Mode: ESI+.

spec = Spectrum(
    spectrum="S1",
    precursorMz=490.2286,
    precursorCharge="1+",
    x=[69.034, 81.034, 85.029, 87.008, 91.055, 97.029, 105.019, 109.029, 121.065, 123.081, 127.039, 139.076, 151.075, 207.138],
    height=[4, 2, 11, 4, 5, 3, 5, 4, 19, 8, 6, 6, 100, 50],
    assignment=["", "", "C4H5O2+", "C3H3O3+", "C7H7+", "", "C3H5O4+", "", "C8H9O+", "C8H11O+", "C6H7O3+", "C8H11O2+", "C9H11O2+", "C13H19O2+"]
)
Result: Likely formula C22H32O11 ([M+NH4]+, ion C22H36NO11+). CE 27.5.

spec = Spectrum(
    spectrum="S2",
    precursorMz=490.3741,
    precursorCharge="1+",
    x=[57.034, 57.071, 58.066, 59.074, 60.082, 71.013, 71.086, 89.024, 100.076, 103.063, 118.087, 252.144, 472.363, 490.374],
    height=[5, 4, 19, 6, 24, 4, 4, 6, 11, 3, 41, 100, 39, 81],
    assignment=["C3H5O+", "C4H9+", "C3H8N+", "", "C3H10N+", "", "", "C3H5O3+", "C5H10NO+", "", "C5H12NO2+", "C10H22NO6+", "C26H50NO6+ loss of H2O", "precursor"]
)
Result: Ion formula probably C26H52NO7+. CE 27.5.

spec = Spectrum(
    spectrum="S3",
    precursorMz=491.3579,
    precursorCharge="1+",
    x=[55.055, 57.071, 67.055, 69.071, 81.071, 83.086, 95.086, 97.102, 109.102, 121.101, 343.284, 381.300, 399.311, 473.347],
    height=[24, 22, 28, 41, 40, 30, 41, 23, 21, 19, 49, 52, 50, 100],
    assignment=["C4H7+", "C4H9+", "C5H7+", "C5H9+", "C6H9+", "C6H11+", "C7H11+", "C7H13+", "C8H13+", "C9H13+", "C20H39O4+ loss of C6H12O4", "C23H41O4+ loss of C3H10O4", "C23H43O5+ loss of C3H8O3", "C26H49O7+ loss of H2O"]
)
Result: Likely formula C26H50O8 ([M+H]+, ion C26H51O8+). CE 27.5.
Chance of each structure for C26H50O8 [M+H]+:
  bis(2,3-dihydroxypropyl) icosanedioate, O=C(CCCCCCCCCCCCCCCCCCC(=O)OCC(O)CO)OCC(O)CO: 0.38
  bis(2,3-dihydroxypropyl) 2-ethyloctadecanedioate, CCC(CCCCCCCCCCCCCCCC(=O)OCC(O)CO)C(=O)OCC(O)CO: 0.06
  not listed: 0.56

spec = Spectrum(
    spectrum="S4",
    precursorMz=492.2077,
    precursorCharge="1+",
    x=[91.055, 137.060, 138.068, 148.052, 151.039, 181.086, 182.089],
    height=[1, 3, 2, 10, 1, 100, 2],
    assignment=["", "", "", "C9H8O2+•", "", "C10H13O3+", ""]
)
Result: Ion formula probably C21H34NO12+. CE 27.5.

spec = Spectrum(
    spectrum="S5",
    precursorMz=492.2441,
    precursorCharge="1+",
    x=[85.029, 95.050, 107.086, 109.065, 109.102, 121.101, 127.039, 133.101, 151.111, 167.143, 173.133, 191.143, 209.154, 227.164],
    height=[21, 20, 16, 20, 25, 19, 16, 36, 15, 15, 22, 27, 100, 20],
    assignment=["C4H5O2+", "C6H7O+", "C8H11+", "C7H9O+", "C8H13+", "C9H13+", "C6H7O3+", "C10H13+", "C10H15O+", "C11H19O+", "C13H17+", "C13H19O+", "C13H21O2+", "C13H23O3+"]
)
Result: Likely formula C22H34O11 ([M+NH4]+, ion C22H38NO11+). CE 27.5.

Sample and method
Species named by the depositors: Stemona japonica
MS platform: Q Exactive
Dataset: Reference metabolome of Stemona japonica, several tissues, redundant spectra removed
